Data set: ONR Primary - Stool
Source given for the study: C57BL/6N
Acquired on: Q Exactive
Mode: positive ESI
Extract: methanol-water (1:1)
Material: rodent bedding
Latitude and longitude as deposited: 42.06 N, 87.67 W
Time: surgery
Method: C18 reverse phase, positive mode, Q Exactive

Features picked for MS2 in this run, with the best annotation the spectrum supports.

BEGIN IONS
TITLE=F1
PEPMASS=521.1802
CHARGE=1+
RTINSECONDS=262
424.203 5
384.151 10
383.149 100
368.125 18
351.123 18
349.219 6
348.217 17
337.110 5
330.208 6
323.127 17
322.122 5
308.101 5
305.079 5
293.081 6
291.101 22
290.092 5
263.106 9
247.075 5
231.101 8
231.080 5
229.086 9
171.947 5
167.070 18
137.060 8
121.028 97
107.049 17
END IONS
Composition C29H29O9+; not identified further. Confidence 0.93.
Assigned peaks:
107.049 = C7H7O+
121.028 = C7H5O2+
137.060 = C8H9O2+
167.070 = C9H11O3+
229.086 = C14H13O3+
231.080 = C17H11O+
231.101 = C14H15O3+
247.075 = C17H11O2+
263.106 = C18H15O2+
291.101 = C19H15O3+
293.081 = C18H13O4+
323.127 = C20H19O4+ (loss of C9H10O5)
351.123 = C21H19O5+ (loss of C8H10O4)
368.125 = C21H20O6+•
383.149 = C22H23O6+ (loss of C7H6O3)

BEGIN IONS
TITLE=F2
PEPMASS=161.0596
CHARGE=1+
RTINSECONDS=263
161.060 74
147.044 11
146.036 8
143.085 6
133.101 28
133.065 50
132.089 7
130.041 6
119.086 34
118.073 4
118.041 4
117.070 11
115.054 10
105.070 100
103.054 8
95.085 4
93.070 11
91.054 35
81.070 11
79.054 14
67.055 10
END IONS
Composition C10H9O2+; not identified further. Confidence 1.00.
Assigned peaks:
79.054 = C6H7+ (loss of C4H2O2)
91.054 = C7H7+ (loss of C3H2O2)
103.054 = C8H7+ (loss of C2H2O2)
105.070 = C8H9+ (loss of C2O2)
115.054 = C9H7+ (loss of CH2O2)
117.070 = C9H9+ (loss of CO2)
133.065 = C9H9O+ (loss of CO)
147.044 = C9H7O2+ (loss of CH2)
161.060 = precursor

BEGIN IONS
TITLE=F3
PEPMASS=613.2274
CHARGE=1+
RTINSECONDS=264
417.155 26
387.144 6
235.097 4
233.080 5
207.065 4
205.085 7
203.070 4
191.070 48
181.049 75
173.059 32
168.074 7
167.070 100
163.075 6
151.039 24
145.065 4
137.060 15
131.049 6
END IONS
Best ion formula, uncertain: C32H37O12+. Likely class: Furanoid lignans. Confidence 0.82.
Assigned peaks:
131.049 = C9H7O+
137.060 = C8H9O2+
145.065 = C10H9O+
151.039 = C8H7O3+
163.075 = C10H11O2+
167.070 = C9H11O3+
173.059 = C11H9O2+
181.049 = C9H9O4+
191.070 = C11H11O3+
203.070 = C12H11O3+
205.085 = C12H13O3+
207.065 = C11H11O4+
233.080 = C13H13O4+
235.097 = C13H15O4+
387.144 = C21H23O7+
417.155 = C22H25O8+ (loss of C10H12O4)

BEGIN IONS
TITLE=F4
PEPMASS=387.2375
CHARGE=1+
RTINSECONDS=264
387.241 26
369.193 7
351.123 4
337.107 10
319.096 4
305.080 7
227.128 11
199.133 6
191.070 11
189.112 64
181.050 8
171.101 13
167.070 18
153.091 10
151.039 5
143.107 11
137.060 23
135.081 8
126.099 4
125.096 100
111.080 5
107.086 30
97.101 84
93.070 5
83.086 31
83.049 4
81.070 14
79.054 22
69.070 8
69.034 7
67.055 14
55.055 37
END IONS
Composition C20H35O7+; not identified further. Confidence 0.94.
Assigned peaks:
55.055 = C4H7+
67.055 = C5H7+
69.034 = C4H5O+
69.070 = C5H9+
79.054 = C6H7+
81.070 = C6H9+
83.049 = C5H7O+
83.086 = C6H11+
93.070 = C7H9+
97.101 = C7H13+
107.086 = C8H11+
111.080 = C7H11O+
125.096 = C8H13O+
135.081 = C9H11O+
137.060 = C8H9O2+
143.107 = C8H15O2+
151.039 = C8H7O3+
153.091 = C9H13O2+
167.070 = C9H11O3+
171.101 = C9H15O3+
181.050 = C9H9O4+
189.112 = C9H17O4+ (loss of C11H18O3)
191.070 = C11H11O3+ (loss of C9H24O4)
199.133 = C11H19O3+ (loss of C9H16O4)
227.128 = C12H19O4+ (loss of C8H16O3)
387.241 = precursor

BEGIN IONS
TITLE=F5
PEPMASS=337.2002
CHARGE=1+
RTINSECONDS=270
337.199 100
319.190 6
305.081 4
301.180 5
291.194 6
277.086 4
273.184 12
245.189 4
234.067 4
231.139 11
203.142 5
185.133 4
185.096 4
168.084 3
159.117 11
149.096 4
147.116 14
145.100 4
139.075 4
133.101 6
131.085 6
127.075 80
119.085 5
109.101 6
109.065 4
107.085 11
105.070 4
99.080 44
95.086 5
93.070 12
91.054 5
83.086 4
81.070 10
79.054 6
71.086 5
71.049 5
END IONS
Best ion formula, uncertain: C19H29O5+. Confidence 0.81.
Assigned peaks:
71.049 = C4H7O+
71.086 = C5H11+
79.054 = C6H7+
81.070 = C6H9+
83.086 = C6H11+
91.054 = C7H7+
93.070 = C7H9+
95.086 = C7H11+
99.080 = C6H11O+
105.070 = C8H9+
107.085 = C8H11+
109.065 = C7H9O+
109.101 = C8H13+
119.085 = C9H11+
127.075 = C7H11O2+
131.085 = C10H11+
133.101 = C10H13+
139.075 = C8H11O2+ (loss of C11H18O3)
145.100 = C11H13+ (loss of C8H16O5)
147.116 = C11H15+ (loss of C8H14O5)
149.096 = C10H13O+ (loss of C9H16O4)
159.117 = C12H15+ (loss of C7H14O5)
185.096 = C13H13O+ (loss of C6H16O4)
185.133 = C14H17+ (loss of C5H12O5)
203.142 = C14H19O+ (loss of C5H10O4)
231.139 = C15H19O2+ (loss of C4H10O3)
245.189 = C17H25O+ (loss of C2H4O4)
273.184 = C18H25O2+ (loss of CH2O2 + H2O)
301.180 = C19H25O3+ (loss of 2 H2O)
319.190 = C19H27O4+ (loss of H2O)
337.199 = precursor

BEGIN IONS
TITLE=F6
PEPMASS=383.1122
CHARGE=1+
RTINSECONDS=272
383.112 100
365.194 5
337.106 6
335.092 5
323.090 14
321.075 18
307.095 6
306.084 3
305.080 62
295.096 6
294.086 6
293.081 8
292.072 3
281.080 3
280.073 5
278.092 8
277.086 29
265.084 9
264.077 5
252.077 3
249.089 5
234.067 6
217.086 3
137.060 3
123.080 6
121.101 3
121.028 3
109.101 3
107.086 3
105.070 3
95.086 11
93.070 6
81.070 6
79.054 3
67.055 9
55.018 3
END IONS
Composition C21H19O7+; not identified further. Confidence 1.00.
Assigned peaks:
55.018 = C3H3O+
67.055 = C5H7+
79.054 = C6H7+
81.070 = C6H9+
93.070 = C7H9+
95.086 = C7H11+
105.070 = C8H9+
107.086 = C8H11+
121.028 = C7H5O2+
121.101 = C9H13+
123.080 = C8H11O+
137.060 = C8H9O2+
217.086 = C13H13O3+ (loss of C8H6O4)
277.086 = C18H13O3+ (loss of C3H6O4)
281.080 = C17H13O4+ (loss of C4H6O3)
293.081 = C18H13O4+ (loss of C3H6O3)
295.096 = C18H15O4+ (loss of C3H4O3)
305.080 = C19H13O4+ (loss of C2H6O3)
321.075 = C19H13O5+ (loss of C2H6O2)
323.090 = C19H15O5+ (loss of C2H4O2)
335.092 = C20H15O5+ (loss of CH4O2)
337.106 = C20H17O5+ (loss of CH2O2)
383.112 = precursor

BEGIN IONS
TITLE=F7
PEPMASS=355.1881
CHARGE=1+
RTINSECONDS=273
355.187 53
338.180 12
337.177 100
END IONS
Likely formula C20H28O4 ([M+Na]+, ion C20H28NaO4+). Confidence 0.97.
Assigned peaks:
337.177 = C20H26NaO3+ (loss of H2O)
355.187 = precursor
Possible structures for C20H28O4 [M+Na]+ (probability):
CC(C)(O)c1ccc2c(c1)C(O)CC1C(C)(C(=O)O)CCCC21C (9%)
Horminone, CC(C)C1=C(O)C2=C(C(=O)C1=O)C1(C)CCCC(C)(C)C1CC2O (6%)
Jatrointelone L from S.guyanensis, CC1CC2C(CCC3(C)OC3C3=C(C1=O)C(O)C(C)C3=O)C2(C)C (4%)
none of these (81%)

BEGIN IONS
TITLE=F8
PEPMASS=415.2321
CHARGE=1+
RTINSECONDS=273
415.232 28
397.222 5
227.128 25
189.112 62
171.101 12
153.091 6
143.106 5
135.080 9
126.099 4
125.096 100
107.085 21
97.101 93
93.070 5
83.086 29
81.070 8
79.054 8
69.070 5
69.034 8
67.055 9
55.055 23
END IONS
Composition C21H35O8+; not identified further. Confidence 0.94.
Assigned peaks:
55.055 = C4H7+
67.055 = C5H7+
69.034 = C4H5O+
69.070 = C5H9+
79.054 = C6H7+
81.070 = C6H9+
83.086 = C6H11+
93.070 = C7H9+
97.101 = C7H13+
107.085 = C8H11+
125.096 = C8H13O+
135.080 = C9H11O+
143.106 = C8H15O2+
153.091 = C9H13O2+
171.101 = C9H15O3+
189.112 = C9H17O4+
227.128 = C12H19O4+ (loss of C9H16O4)
397.222 = C21H33O7+ (loss of H2O)
415.232 = precursor

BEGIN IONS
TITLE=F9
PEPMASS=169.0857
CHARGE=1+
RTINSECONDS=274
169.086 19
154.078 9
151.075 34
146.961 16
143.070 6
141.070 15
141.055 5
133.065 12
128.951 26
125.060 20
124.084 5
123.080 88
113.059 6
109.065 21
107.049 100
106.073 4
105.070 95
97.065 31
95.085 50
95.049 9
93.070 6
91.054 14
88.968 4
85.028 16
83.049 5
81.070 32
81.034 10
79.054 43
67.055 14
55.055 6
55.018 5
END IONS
Composition C9H13O3+; not identified further. Confidence 0.99.
Assigned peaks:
55.018 = C3H3O+ (loss of C6H10O2)
55.055 = C4H7+ (loss of C5H6O3)
67.055 = C5H7+ (loss of C4H6O3)
79.054 = C6H7+ (loss of C3H6O3)
81.034 = C5H5O+ (loss of C4H8O2)
81.070 = C6H9+ (loss of C3H4O3)
83.049 = C5H7O+ (loss of C4H6O2)
85.028 = C4H5O2+ (loss of C5H8O)
91.054 = C7H7+ (loss of C2H6O3)
93.070 = C7H9+ (loss of C2H4O3)
95.049 = C6H7O+ (loss of C3H6O2)
95.085 = C7H11+ (loss of C2H2O3)
97.065 = C6H9O+ (loss of C3H4O2)
105.070 = C8H9+ (loss of CH2O2 + H2O)
107.049 = C7H7O+ (loss of C2H6O2)
109.065 = C7H9O+ (loss of C2H4O2)
113.059 = C6H9O2+ (loss of C3H4O)
123.080 = C8H11O+ (loss of CH2O2)
125.060 = C7H9O2+ (loss of C2H4O)
133.065 = C9H9O+ (loss of 2 H2O)
141.055 = C7H9O3+ (loss of C2H4)
143.070 = C7H11O3+ (loss of C2H2)
151.075 = C9H11O2+ (loss of H2O)
169.086 = precursor

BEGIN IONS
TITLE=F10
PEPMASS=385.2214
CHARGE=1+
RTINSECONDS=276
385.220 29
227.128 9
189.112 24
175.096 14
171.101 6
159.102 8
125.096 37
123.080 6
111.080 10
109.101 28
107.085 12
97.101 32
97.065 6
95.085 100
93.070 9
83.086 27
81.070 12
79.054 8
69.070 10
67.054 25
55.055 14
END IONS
Best ion formula, uncertain: C20H33O7+. This ion alone may not settle the call. Confidence 0.61.
Assigned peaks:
55.055 = C4H7+
67.054 = C5H7+
69.070 = C5H9+
79.054 = C6H7+
81.070 = C6H9+
83.086 = C6H11+
93.070 = C7H9+
95.085 = C7H11+
97.065 = C6H9O+
97.101 = C7H13+
107.085 = C8H11+
109.101 = C8H13+
111.080 = C7H11O+
123.080 = C8H11O+
125.096 = C8H13O+
159.102 = C8H15O3+
171.101 = C9H15O3+
175.096 = C8H15O4+
189.112 = C9H17O4+ (loss of C11H16O3)
227.128 = C12H19O4+ (loss of C8H14O3)
385.220 = precursor

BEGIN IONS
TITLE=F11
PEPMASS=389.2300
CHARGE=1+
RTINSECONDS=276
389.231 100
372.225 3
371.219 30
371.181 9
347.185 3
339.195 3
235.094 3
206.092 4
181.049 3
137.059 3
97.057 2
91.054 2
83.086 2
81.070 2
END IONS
Likely formula C21H34O5 ([M+Na]+, ion C21H34NaO5+). Confidence 0.94.
Assigned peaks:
81.070 = C6H9+
83.086 = C6H11+
91.054 = C7H7+
137.059 = C8H9O2+
181.049 = C9H9O4+
235.094 = C11H16NaO4+ (loss of C10H18O)
371.219 = C21H32NaO4+ (loss of H2O)
389.231 = precursor

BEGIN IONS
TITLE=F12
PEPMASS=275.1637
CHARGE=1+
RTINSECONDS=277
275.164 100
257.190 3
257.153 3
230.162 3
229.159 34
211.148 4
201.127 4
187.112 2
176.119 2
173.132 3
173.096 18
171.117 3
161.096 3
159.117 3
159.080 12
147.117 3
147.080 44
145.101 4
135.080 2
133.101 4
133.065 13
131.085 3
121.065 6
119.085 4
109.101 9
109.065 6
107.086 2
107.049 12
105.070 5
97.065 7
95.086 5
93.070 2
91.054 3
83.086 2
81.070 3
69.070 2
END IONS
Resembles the [M+H-H2O]+ spectrum of 7-hydroxy-1,4a-dimethyl-9-oxo-7-propan-2-yl-2,3,4,4b,5,6,10,10a-octahydrophenanthrene-1-carboxylic acid (CC(C)C1(O)C=C2C(=O)CC3C(C)(C(=O)O)CCCC3(C)C2CC1, m/z 317.2111); the precursor differs by -C3H6. That gives C17H23O3+. Treat the relationship as a lead only.
Assigned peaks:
81.070 = C6H9+ (loss of C11H14O3)
91.054 = C7H7+ (loss of C10H16O3)
93.070 = C7H9+ (loss of C10H14O3)
95.086 = C7H11+ (loss of C10H12O3)
105.070 = C8H9+ (loss of C9H14O3)
107.049 = C7H7O+ (loss of C10H16O2)
107.086 = C8H11+ (loss of C9H12O3)
109.101 = C8H13+ (loss of C9H10O3)
119.085 = C9H11+ (loss of C8H12O3)
121.065 = C8H9O+ (loss of C9H14O2)
131.085 = C10H11+ (loss of C7H12O3)
133.065 = C9H9O+ (loss of C8H14O2)
133.101 = C10H13+ (loss of C7H10O3)
145.101 = C11H13+ (loss of C6H10O3)
147.080 = C10H11O+ (loss of C7H12O2)
147.117 = C11H15+ (loss of C6H8O3)
159.080 = C11H11O+ (loss of C6H12O2)
159.117 = C12H15+ (loss of C5H8O3)
161.096 = C11H13O+ (loss of C6H10O2)
171.117 = C13H15+ (loss of C4H8O3)
173.096 = C12H13O+ (loss of C5H10O2)
173.132 = C13H17+ (loss of C4H6O3)
187.112 = C13H15O+ (loss of C4H8O2)
201.127 = C14H17O+ (loss of C3H6O2)
211.148 = C16H19+ (loss of CH2O2 + H2O)
229.159 = C16H21O+ (loss of CH2O2)
257.153 = C17H21O2+ (loss of H2O)
275.164 = precursor

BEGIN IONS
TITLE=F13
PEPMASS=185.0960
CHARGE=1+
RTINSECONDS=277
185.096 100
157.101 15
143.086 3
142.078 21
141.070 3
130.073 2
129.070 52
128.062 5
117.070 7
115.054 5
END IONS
Composition C13H13O+; not identified further. Confidence 1.00.
Assigned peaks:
115.054 = C9H7+ (loss of C4H6O)
117.070 = C9H9+ (loss of C4H4O)
128.062 = C10H8+•
129.070 = C10H9+ (loss of C3H4O)
141.070 = C11H9+ (loss of C2H4O)
142.078 = C11H10+•
143.086 = C11H11+ (loss of C2H2O)
157.101 = C12H13+ (loss of CO)
185.096 = precursor

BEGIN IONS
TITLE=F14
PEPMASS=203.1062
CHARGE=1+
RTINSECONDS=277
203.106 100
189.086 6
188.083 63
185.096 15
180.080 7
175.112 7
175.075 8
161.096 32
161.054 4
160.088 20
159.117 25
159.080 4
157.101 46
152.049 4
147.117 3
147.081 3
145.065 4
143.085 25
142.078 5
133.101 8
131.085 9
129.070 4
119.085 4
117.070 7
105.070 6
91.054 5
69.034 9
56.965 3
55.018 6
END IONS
Composition C13H15O2+; not identified further. Confidence 0.96.
Assigned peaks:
55.018 = C3H3O+ (loss of C10H12O)
69.034 = C4H5O+ (loss of C9H10O)
91.054 = C7H7+ (loss of C6H8O2)
105.070 = C8H9+ (loss of C5H6O2)
117.070 = C9H9+ (loss of C4H6O2)
119.085 = C9H11+ (loss of C4H4O2)
129.070 = C10H9+ (loss of C3H6O2)
131.085 = C10H11+ (loss of C3H4O2)
133.101 = C10H13+ (loss of C3H2O2)
143.085 = C11H11+ (loss of C2H4O2)
145.065 = C10H9O+ (loss of C3H6O)
147.081 = C10H11O+ (loss of C3H4O)
147.117 = C11H15+ (loss of C2O2)
157.101 = C12H13+ (loss of CH2O2)
159.080 = C11H11O+ (loss of C2H4O)
159.117 = C12H15+ (loss of CO2)
160.088 = C11H12O+•
161.096 = C11H13O+ (loss of C2H2O)
175.075 = C11H11O2+ (loss of C2H4)
175.112 = C12H15O+ (loss of CO)
185.096 = C13H13O+ (loss of H2O)
188.083 = C12H12O2+•
203.106 = precursor

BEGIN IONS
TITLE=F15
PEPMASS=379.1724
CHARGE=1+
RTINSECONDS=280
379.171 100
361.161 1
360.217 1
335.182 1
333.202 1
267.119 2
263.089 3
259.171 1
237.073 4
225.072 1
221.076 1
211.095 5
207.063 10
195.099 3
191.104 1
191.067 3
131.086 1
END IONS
Likely formula C18H28O7 ([M+Na]+, ion C18H28NaO7+). Confidence 0.94.
Assigned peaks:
131.086 = C10H11+
191.104 = C10H16NaO2+ (loss of C8H12O5)
195.099 = C9H16NaO3+ (loss of C9H12O4)
207.063 = C9H12NaO4+ (loss of C9H16O3)
211.095 = C9H16NaO4+ (loss of C9H12O3)
237.073 = C10H14NaO5+ (loss of C8H14O2)
263.089 = C12H16NaO5+ (loss of C6H12O2)
267.119 = C12H20NaO5+ (loss of C6H8O2)
335.182 = C17H28NaO5+ (loss of CO2)
379.171 = precursor

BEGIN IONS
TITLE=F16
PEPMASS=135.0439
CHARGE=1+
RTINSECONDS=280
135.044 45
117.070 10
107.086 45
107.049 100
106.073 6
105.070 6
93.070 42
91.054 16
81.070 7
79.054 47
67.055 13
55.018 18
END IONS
Composition C8H7O2+; not identified further. Confidence 1.00.
Assigned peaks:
55.018 = C3H3O+ (loss of C5H4O)
79.054 = C6H7+ (loss of C2O2)
91.054 = C7H7+ (loss of CO2)
107.049 = C7H7O+ (loss of CO)
135.044 = precursor

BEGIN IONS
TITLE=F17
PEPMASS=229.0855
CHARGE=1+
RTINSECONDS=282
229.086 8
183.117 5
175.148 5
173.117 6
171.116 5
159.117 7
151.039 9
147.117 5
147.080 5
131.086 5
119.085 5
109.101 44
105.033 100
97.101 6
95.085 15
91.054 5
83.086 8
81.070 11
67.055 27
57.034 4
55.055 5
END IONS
Likely formula C14H12O3 ([M+H]+, ion C14H13O3+). Confidence 0.95.
Assigned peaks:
55.055 = C4H7+ (loss of C10H6O3)
57.034 = C3H5O+ (loss of C11H8O2)
67.055 = C5H7+ (loss of C9H6O3)
81.070 = C6H9+ (loss of C8H4O3)
91.054 = C7H7+ (loss of C7H6O3)
105.033 = C7H5O+ (loss of C7H8O2)
131.086 = C10H11+ (loss of C4H2O3)
147.080 = C10H11O+ (loss of C4H2O2)
151.039 = C8H7O3+ (loss of C6H6)
229.086 = precursor

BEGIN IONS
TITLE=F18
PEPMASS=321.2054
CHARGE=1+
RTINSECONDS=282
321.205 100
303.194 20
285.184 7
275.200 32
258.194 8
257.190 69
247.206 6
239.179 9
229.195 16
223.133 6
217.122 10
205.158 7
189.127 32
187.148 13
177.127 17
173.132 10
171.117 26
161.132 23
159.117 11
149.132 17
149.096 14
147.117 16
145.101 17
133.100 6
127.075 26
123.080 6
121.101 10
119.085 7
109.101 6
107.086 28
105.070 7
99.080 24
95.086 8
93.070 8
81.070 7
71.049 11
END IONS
Composition C19H29O4+; not identified further. Confidence 1.00.
Assigned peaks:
71.049 = C4H7O+
81.070 = C6H9+
93.070 = C7H9+
95.086 = C7H11+
99.080 = C6H11O+
105.070 = C8H9+
107.086 = C8H11+
109.101 = C8H13+
119.085 = C9H11+
121.101 = C9H13+
123.080 = C8H11O+ (loss of C11H18O3)
127.075 = C7H11O2+ (loss of C12H18O2)
133.100 = C10H13+ (loss of C9H16O4)
145.101 = C11H13+ (loss of C8H16O4)
147.117 = C11H15+ (loss of C8H14O4)
149.096 = C10H13O+ (loss of C9H16O3)
149.132 = C11H17+ (loss of C8H12O4)
159.117 = C12H15+ (loss of C7H14O4)
161.132 = C12H17+ (loss of C7H12O4)
171.117 = C13H15+ (loss of C6H14O4)
173.132 = C13H17+ (loss of C6H12O4)
177.127 = C12H17O+ (loss of C7H12O3)
187.148 = C14H19+ (loss of C5H10O4)
189.127 = C13H17O+ (loss of C6H12O3)
205.158 = C14H21O+ (loss of C5H8O3)
217.122 = C14H17O2+ (loss of C5H12O2)
223.133 = C13H19O3+ (loss of C6H10O)
229.195 = C17H25+ (loss of C2H4O4)
239.179 = C18H23+ (loss of CH6O4)
247.206 = C17H27O+ (loss of C2H2O3)
257.190 = C18H25O+ (loss of CH2O2 + H2O)
275.200 = C18H27O2+ (loss of CH2O2)
285.184 = C19H25O2+ (loss of 2 H2O)
303.194 = C19H27O3+ (loss of H2O)
321.205 = precursor
